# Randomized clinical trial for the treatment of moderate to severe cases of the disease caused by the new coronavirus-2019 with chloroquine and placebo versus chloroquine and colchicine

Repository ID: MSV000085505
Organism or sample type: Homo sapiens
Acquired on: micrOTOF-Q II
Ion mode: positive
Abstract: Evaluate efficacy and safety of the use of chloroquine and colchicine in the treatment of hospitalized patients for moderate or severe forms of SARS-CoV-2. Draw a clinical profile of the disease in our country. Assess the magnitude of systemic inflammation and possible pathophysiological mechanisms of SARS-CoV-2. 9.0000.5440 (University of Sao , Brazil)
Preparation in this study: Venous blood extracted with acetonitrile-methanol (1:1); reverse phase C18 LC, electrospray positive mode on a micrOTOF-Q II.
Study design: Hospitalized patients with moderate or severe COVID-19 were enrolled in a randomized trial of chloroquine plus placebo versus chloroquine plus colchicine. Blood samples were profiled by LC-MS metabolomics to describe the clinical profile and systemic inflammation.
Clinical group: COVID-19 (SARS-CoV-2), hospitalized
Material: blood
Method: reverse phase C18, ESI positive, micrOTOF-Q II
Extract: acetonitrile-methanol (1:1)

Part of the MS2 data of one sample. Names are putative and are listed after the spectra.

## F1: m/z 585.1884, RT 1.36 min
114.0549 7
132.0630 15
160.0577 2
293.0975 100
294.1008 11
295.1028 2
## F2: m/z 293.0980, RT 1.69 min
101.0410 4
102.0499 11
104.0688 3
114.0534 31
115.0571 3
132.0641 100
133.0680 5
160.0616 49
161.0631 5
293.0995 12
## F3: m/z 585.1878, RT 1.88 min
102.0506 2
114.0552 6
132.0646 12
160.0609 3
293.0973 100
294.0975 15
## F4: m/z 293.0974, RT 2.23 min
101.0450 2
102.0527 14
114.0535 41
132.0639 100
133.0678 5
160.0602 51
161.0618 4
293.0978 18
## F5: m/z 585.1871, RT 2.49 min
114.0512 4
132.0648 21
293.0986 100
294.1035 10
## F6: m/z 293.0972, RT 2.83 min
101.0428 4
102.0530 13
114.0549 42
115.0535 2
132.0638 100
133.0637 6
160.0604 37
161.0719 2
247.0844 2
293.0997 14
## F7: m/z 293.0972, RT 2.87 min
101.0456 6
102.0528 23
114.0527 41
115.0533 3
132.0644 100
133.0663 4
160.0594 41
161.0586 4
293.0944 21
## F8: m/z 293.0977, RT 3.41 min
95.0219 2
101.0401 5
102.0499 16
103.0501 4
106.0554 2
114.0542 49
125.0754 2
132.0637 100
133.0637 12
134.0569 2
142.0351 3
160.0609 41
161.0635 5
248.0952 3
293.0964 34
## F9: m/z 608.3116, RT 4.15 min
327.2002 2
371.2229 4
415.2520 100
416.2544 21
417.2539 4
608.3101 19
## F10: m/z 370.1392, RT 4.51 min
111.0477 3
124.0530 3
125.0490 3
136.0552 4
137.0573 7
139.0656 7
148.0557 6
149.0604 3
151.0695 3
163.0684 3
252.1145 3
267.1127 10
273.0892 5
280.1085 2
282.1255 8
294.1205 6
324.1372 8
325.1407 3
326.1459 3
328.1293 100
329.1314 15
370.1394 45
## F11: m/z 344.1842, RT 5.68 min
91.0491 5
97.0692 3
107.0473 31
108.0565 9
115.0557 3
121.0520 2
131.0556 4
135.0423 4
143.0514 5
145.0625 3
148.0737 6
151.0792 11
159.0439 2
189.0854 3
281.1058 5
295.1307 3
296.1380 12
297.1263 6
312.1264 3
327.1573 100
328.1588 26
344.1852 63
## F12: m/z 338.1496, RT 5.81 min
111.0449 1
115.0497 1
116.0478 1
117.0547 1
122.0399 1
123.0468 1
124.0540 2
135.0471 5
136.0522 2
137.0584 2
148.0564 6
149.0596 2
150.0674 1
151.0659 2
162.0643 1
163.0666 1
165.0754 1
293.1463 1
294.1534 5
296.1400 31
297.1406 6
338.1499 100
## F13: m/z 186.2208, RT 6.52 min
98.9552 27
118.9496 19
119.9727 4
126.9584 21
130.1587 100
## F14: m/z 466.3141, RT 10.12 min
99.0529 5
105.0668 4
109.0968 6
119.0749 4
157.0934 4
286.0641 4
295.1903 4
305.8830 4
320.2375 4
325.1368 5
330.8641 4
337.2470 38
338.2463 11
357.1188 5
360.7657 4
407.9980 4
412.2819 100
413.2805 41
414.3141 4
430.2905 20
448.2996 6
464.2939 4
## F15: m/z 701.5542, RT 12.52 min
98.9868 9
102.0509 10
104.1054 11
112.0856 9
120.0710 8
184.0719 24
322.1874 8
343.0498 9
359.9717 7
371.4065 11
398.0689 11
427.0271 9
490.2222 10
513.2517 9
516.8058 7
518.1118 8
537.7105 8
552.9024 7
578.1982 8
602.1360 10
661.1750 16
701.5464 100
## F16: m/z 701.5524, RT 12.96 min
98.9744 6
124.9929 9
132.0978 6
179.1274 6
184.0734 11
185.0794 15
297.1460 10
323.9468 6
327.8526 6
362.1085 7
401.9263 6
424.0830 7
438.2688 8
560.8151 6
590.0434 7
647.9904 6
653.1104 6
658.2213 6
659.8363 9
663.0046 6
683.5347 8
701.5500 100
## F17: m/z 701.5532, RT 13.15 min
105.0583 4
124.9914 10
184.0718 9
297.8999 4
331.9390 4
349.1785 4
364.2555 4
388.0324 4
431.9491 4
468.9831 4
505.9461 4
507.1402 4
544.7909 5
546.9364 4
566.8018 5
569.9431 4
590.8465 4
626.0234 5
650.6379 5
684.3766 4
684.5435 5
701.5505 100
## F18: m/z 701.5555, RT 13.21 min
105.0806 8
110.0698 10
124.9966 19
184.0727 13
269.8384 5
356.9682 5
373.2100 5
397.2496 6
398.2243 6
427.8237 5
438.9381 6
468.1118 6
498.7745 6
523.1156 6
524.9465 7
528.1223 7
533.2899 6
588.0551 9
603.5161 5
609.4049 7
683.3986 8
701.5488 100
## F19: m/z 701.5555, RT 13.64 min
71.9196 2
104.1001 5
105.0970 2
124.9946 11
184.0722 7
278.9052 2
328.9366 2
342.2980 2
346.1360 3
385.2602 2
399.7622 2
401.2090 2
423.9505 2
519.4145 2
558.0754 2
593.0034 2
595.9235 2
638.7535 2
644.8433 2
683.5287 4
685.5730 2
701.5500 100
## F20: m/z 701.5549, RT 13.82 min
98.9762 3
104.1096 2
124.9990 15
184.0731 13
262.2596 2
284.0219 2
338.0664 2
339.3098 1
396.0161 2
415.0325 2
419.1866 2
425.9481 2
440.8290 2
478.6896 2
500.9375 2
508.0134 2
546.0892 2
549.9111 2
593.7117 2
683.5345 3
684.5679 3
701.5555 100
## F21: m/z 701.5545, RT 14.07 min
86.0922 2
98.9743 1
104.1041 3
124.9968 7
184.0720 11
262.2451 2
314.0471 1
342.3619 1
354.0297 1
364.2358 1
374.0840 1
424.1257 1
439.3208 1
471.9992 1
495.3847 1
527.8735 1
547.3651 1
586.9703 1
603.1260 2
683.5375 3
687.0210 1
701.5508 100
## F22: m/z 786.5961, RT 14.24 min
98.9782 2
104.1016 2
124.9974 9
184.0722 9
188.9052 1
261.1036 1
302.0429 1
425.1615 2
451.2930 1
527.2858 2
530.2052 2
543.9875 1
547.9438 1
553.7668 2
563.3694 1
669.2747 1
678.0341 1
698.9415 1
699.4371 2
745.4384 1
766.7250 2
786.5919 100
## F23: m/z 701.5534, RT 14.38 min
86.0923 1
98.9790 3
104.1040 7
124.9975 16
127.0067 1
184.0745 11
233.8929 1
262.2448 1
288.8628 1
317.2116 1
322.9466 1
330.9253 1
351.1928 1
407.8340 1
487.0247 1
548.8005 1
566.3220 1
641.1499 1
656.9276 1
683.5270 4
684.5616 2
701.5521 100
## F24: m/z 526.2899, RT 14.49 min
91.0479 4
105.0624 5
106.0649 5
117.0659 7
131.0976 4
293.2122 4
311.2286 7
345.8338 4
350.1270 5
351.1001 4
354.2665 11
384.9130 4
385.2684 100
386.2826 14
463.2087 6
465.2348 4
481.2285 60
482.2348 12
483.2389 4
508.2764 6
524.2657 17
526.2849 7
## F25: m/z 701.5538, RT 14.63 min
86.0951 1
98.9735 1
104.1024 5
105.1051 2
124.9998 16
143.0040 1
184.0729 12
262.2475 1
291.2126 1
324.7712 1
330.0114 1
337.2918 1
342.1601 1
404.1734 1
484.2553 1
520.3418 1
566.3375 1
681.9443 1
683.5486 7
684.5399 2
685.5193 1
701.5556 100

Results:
F1 (585.1884): Composition C20H33N4O16+; not identified further. Likely class: Carboxylic acids and derivatives.
F2 (293.0980): EDTA, C10H16N2O8, [M+H]+, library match (level 2). SMILES O=C(O)CN(CCN(CC(=O)O)CC(=O)O)CC(=O)O. Compound class: Organic acids and derivatives / Carboxylic acids and derivatives.
F3 (585.1878): Composition C20H33N4O16+; not identified further. Likely class: Carboxylic acids and derivatives.
F4 (293.0974): [M+H]+ of EDTA (C10H16N2O8); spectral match. O=C(O)CN(CCN(CC(=O)O)CC(=O)O)CC(=O)O. Class: Organic acids and derivatives > Carboxylic acids and derivatives.
F5 (585.1871): Composition C20H33N4O16+; not identified further. Likely class: Carboxylic acids and derivatives.
F6 (293.0972): [M+H]+ of C10H16N2O8: EDTA, O=C(O)CN(CCN(CC(=O)O)CC(=O)O)CC(=O)O. Likely class: Carboxylic acids and derivatives.
Ranked candidates for C10H16N2O8 [M+H]+: EDTA, O=C(O)CN(CCN(CC(=O)O)CC(=O)O)CC(=O)O 95%; other 5%
F7 (293.0972): EDTA, C10H16N2O8, [M+H]+, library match (level 2). SMILES O=C(O)CN(CCN(CC(=O)O)CC(=O)O)CC(=O)O Regioisomers cannot be ruled out by MS2. Belongs to Carboxylic acids and derivatives.
F8 (293.0977): [M+H]+ of C10H16N2O8: EDTA, O=C(O)CN(CCN(CC(=O)O)CC(=O)O)CC(=O)O. Likely class: Carboxylic acids and derivatives.
Ranked candidates for C10H16N2O8 [M+H]+: EDTA, O=C(O)CN(CCN(CC(=O)O)CC(=O)O)CC(=O)O 94%; other 6%
F9 (608.3116): Ion C24H50NO16+, likely [M+NH4]+ of C24H46O16; structure open.
Ranked candidates for C24H46O16 [M+NH4]+: O=C(O)C1OC(OCCOCCOCCOCCOCCOCCOCCOCCOCCO)C(O)C(O)C1O (in silico) 19%; other 81%
F10 (370.1392): Ion C16H21FN3O6+, likely [M+H]+ of C16H20FN3O6; structure open. Likely class: Azolidines.
Ranked candidates for C16H20FN3O6 [M+H]+: CC(=O)NCC1CN(c2ccc(NCCOCC(=O)O)c(F)c2)C(=O)O1 35%; CC(=O)NCC1CN(c2ccc(N(CCO)CC(=O)O)c(F)c2)C(=O)O1 4%; other 61%
F11 (344.1842): Composition C20H26NO4+; not identified further.
F12 (338.1496): Ion C16H21FN3O4+, likely [M+H]+ of C16H20FN3O4; structure open. Likely class: Oxazinanes.
F13 (186.2208): Composition C12H28N+; not identified further. Likely class: Organonitrogen compounds.
F14 (466.3141): Ion C26H44NO6+, likely [M+H]+ of C26H43NO6; structure open. Likely class: Steroids and steroid derivatives.
Ranked candidates for C26H43NO6 [M+H]+: glycocholic acid, CC(CCC(=O)NCC(=O)O)C1CCC2C3C(O)CC4CC(O)CCC4(C)C3CC(O)C12C 7%; glycohyocholic acid, CC(CCC(=O)NCC(=O)O)C1CCC2C3C(O)C(O)C4CC(O)CCC4(C)C3CCC12C 6%; CC(CCC(=O)NCC(=O)O)C1CCC2C3(O)CCC4CC(O)CCC4(C)C3CC(O)C12C 5%; other 82%
F15 (701.5542): Lipid: SM 34:2;O2 (C39H77N2O6P, [M+H]+).
F16 (701.5524): Lipid: SM 34:2;O2 (C39H77N2O6P, [M+H]+).
F17 (701.5532): SM 34:2;O2, C39H77N2O6P, [M+H]+; sphingomyelin by its class-specific fragments. Only the total of carbons and double bonds is known.
F18 (701.5555): Level 3: SM 34:2;O2 | C39H77N2O6P | [M+H]+. Only the total of carbons and double bonds is known.
F19 (701.5555): Lipid: SM 34:2;O2 (C39H77N2O6P, [M+H]+). Only the total of carbons and double bonds is known.
F20 (701.5549): Lipid: SM 34:2;O2 (C39H77N2O6P, [M+H]+). Sum composition; the individual chains are not resolved.
F21 (701.5545): Level 3: SM 34:2;O2 | C39H77N2O6P | [M+H]+.
F22 (786.5961): Lipid: PC 36:2 (C44H84NO8P, [M+H]+).
F23 (701.5534): Fragments are those of a sphingomyelin. Mass fits SM 34:2;O2, C39H77N2O6P, as [M+H]+. Only the total of carbons and double bonds is known.
F24 (526.2899): [M+H]+ of LPE 22:6, C27H44NO7P (rule-based lipid annotation). The chain is known only by its carbons and double bonds.
F25 (701.5538): Fragments are those of a sphingomyelin. Mass fits SM 34:2;O2, C39H77N2O6P, as [M+H]+. Sum composition; the individual chains are not resolved.
